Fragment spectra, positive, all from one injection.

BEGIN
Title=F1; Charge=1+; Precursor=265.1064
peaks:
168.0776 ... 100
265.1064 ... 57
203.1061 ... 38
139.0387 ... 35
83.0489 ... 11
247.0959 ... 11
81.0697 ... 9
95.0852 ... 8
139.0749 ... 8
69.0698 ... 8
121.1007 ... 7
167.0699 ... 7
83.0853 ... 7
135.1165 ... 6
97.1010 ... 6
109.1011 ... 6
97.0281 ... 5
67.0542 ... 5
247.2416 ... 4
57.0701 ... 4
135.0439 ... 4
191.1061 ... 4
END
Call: The ion is C14H17O5+. Estimated probability 1.00. Retention 6.5 min.

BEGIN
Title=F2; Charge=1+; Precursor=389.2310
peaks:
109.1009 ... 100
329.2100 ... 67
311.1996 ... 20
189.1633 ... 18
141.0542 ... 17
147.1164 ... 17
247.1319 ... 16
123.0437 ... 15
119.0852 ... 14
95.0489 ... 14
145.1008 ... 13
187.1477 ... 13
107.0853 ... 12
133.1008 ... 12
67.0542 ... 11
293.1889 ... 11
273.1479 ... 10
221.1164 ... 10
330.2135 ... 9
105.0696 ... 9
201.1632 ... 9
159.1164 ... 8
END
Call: The ion is C23H33O5+. Likely class: Prenol lipids. Estimated probability 1.00. Retention 6.5 min.

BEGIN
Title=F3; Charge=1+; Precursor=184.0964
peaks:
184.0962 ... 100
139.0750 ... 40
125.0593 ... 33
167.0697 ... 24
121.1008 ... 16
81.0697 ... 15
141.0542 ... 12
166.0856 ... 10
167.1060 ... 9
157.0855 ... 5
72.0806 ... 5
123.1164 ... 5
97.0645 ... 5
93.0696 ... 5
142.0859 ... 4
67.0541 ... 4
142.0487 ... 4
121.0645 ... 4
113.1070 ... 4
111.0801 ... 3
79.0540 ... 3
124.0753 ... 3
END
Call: Likely formula C9H13NO3 ([M+H]+, ion C9H14NO3+). Estimated probability 0.93. Retention 6.5 min.
Candidates for C9H13NO3 [M+H]+, with the chance of each: 3-Aipta, CC(=O)C1=C(O)C(C(C)C)NC1=O: 0.20 | none of these: 0.80

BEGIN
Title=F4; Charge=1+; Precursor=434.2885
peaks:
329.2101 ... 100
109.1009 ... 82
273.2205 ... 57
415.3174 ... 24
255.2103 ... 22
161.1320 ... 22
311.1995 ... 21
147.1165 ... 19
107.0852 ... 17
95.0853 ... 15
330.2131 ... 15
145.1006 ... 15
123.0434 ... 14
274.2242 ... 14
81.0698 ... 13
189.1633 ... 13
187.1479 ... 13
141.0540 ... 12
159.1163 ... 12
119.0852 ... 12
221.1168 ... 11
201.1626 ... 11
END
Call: Likely formula C25H36O5 ([M+NH4]+, ion C25H40NO5+). Likely class: Prenol lipids. Estimated probability 0.91. Retention 6.5 min.

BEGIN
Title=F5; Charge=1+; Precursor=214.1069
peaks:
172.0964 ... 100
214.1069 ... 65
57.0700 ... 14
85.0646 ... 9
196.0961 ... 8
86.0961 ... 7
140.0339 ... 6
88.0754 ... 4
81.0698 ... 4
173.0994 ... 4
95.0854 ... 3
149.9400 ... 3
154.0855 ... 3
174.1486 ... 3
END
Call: The ion is C10H16NO4+. Estimated probability 1.00. Retention 6.5 min.

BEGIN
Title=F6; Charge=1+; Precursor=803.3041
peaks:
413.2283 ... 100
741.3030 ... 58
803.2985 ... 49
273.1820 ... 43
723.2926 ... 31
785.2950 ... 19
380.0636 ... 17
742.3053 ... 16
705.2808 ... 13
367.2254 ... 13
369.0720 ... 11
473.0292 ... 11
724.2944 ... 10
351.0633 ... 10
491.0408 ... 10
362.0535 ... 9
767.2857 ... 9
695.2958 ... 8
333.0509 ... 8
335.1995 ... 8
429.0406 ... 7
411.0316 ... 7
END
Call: No confident match or formula. Retention 6.6 min.

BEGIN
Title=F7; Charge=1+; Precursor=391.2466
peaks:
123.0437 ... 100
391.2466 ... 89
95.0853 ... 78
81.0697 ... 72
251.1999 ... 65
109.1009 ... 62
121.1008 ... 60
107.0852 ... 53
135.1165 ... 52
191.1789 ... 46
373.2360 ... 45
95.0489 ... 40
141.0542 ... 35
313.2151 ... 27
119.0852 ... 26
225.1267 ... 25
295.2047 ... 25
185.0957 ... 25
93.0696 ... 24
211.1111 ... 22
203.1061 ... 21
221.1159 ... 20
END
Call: The ion is C23H35O5+. Likely class: Prenol lipids. Estimated probability 1.00. Retention 6.6 min.

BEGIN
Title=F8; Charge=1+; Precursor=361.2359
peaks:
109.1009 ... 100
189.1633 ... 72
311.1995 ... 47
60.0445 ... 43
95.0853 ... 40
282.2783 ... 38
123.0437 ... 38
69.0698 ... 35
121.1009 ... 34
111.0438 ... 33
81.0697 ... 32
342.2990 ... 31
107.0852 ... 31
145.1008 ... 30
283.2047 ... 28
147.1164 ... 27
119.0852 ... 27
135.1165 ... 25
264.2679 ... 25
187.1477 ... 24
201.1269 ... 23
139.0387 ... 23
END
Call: The ion is C22H33O4+. Likely class: Prenol lipids. Estimated probability 1.00. Retention 6.6 min.

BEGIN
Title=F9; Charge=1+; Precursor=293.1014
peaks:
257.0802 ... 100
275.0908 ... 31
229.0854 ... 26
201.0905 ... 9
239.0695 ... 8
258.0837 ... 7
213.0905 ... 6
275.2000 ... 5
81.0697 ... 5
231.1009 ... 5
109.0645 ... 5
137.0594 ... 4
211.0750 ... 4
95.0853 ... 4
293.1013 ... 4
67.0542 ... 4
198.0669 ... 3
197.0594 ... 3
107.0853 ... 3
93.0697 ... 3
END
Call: Level 3: C15H16O6 | [M+H]+ | Altenuene or isomer | COc1cc(O)c2c(c1)C1=CC(O)C(O)CC1(C)OC2=O. (Organoheterocyclic compounds > Benzopyrans). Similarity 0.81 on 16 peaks. Retention 6.6 min.

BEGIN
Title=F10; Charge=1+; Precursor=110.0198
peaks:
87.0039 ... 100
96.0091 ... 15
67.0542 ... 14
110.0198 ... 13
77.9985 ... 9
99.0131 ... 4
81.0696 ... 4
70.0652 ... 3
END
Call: Unassigned. Retention 6.6 min.

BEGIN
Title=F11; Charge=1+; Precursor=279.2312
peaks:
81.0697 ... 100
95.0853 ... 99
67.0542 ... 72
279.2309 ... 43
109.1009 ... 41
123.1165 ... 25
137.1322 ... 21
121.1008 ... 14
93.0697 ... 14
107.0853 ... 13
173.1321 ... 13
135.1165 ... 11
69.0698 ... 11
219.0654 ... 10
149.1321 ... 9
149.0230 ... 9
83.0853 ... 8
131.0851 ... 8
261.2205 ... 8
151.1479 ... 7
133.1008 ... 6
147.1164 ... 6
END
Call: The ion is C18H31O2+. Likely class: Fatty Acyls. Estimated probability 1.00. Retention 6.6 min.

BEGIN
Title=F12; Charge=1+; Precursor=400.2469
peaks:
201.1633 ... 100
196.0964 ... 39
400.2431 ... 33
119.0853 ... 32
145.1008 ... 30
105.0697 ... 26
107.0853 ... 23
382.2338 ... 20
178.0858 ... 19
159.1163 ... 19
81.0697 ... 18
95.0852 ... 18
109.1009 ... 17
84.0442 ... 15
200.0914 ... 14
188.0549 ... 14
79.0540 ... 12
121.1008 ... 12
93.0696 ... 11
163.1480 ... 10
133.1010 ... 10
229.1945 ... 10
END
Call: Tentative: Altersetin (C24H33NO4, [M+H]+), CC=CC=CC1C=CC2CC(C)CCC2C1(C)C(O)=C1C(=O)C(C(C)O)N=C1O, or a close isomer. Alternative with the same formula: CC=CC=CC1C=CC2CC(C)CCC2C1(C)C(=O)c1c(O)[nH]c(C(C)O)c1O. (Organoheterocyclic compounds / Pyrrolines). Retention 6.6 min.

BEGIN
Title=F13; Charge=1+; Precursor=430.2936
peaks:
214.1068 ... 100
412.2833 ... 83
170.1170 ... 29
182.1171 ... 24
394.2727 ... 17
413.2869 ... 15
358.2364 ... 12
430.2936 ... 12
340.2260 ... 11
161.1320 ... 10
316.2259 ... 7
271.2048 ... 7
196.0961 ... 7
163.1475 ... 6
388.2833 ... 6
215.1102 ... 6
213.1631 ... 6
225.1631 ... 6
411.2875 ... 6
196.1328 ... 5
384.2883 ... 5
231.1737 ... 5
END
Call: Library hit: CCC(C)c1c(O)c(C(=O)C2C3C(C)CC(C)CC3C=CC2C2(C)OC2C)c(O)n1C; C26H39NO4; [M+H]+. Retention 6.6 min.

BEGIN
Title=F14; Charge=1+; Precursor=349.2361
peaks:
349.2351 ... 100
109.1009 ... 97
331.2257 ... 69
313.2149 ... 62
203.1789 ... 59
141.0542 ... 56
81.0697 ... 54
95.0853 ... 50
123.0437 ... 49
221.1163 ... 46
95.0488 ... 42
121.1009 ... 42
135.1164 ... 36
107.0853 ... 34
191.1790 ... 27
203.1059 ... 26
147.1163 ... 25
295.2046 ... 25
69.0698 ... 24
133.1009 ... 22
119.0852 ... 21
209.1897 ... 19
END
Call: The ion is C21H33O4+. Likely class: Prenol lipids. Estimated probability 1.00. Retention 6.6 min.

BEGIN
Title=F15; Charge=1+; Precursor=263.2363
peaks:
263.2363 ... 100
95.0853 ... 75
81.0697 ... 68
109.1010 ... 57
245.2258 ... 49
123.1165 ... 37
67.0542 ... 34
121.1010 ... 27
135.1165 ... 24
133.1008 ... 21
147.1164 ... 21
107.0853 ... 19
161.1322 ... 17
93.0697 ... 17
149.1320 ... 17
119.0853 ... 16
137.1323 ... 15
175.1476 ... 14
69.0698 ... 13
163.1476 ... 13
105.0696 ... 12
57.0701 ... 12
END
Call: The ion is C18H31O+. Likely class: Fatty Acyls. Estimated probability 1.00. Retention 6.6 min.

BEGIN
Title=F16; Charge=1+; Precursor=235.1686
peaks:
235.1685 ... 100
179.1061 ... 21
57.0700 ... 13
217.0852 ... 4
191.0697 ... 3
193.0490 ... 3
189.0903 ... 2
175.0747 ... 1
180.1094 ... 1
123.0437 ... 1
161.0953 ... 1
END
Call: Likely formula C15H22O2 ([M+H]+, ion C15H23O2+). Estimated probability 0.94. Retention 6.7 min.
Candidates for C15H22O2 [M+H]+, with the chance of each: 3,5-Ditert-butyl-4-hydroxybenzaldehyde, CC(C)(C)c1cc(C=O)cc(C(C)(C)C)c1O: 0.38 | 3,5-Di-tert-butylsalicylaldehyde, CC(C)(C)c1cc(C=O)c(O)c(C(C)(C)C)c1: 0.19 | 3,5-Di-tert-butylbenzoic acid, CC(C)(C)c1cc(C(=O)O)cc(C(C)(C)C)c1: 0.04 | none of these: 0.39

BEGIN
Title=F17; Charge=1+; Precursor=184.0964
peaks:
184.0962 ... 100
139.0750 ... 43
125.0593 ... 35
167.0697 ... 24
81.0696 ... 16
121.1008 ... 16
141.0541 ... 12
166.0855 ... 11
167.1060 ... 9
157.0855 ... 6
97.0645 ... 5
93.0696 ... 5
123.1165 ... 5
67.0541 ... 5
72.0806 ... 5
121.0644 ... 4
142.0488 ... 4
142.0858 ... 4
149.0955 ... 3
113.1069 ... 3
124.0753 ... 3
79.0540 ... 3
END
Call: Likely formula C9H13NO3 ([M+H]+, ion C9H14NO3+). Estimated probability 0.93. Retention 6.7 min.
Candidates for C9H13NO3 [M+H]+, with the chance of each: 3-Aipta, CC(=O)C1=C(O)C(C(C)C)NC1=O: 0.20 | none of these: 0.80

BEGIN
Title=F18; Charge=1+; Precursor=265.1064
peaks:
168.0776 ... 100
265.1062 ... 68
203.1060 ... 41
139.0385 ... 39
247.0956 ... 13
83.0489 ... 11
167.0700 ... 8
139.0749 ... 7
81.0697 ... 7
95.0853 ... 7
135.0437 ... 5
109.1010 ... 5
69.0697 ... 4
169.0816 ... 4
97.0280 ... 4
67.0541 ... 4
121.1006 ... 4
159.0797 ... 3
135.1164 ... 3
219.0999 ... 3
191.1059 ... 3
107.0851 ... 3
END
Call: The ion is C14H17O5+. Estimated probability 1.00. Retention 6.7 min.

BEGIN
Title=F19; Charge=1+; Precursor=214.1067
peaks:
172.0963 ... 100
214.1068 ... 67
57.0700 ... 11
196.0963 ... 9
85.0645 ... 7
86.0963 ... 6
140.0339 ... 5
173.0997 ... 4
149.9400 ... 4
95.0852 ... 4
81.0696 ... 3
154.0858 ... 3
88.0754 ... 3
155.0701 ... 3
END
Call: The ion is C10H16NO4+. Estimated probability 1.00. Retention 6.7 min.

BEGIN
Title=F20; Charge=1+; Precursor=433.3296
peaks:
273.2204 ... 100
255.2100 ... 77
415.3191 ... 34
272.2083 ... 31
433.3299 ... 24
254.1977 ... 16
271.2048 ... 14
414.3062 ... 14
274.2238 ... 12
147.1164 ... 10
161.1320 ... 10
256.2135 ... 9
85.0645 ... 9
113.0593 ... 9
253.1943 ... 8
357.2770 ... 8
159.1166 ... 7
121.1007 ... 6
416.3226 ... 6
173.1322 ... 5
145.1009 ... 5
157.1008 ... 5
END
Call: The ion is C27H45O4+. Estimated probability 0.99. Retention 6.7 min.

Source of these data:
Organism: Alternaria
MS platform: Q Exactive
Time: 3 weeks
Method: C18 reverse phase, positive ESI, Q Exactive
Extract: ethyl acetate
Material: fungal culture extract
Project: Chemical and Genetic Fungal Diversity
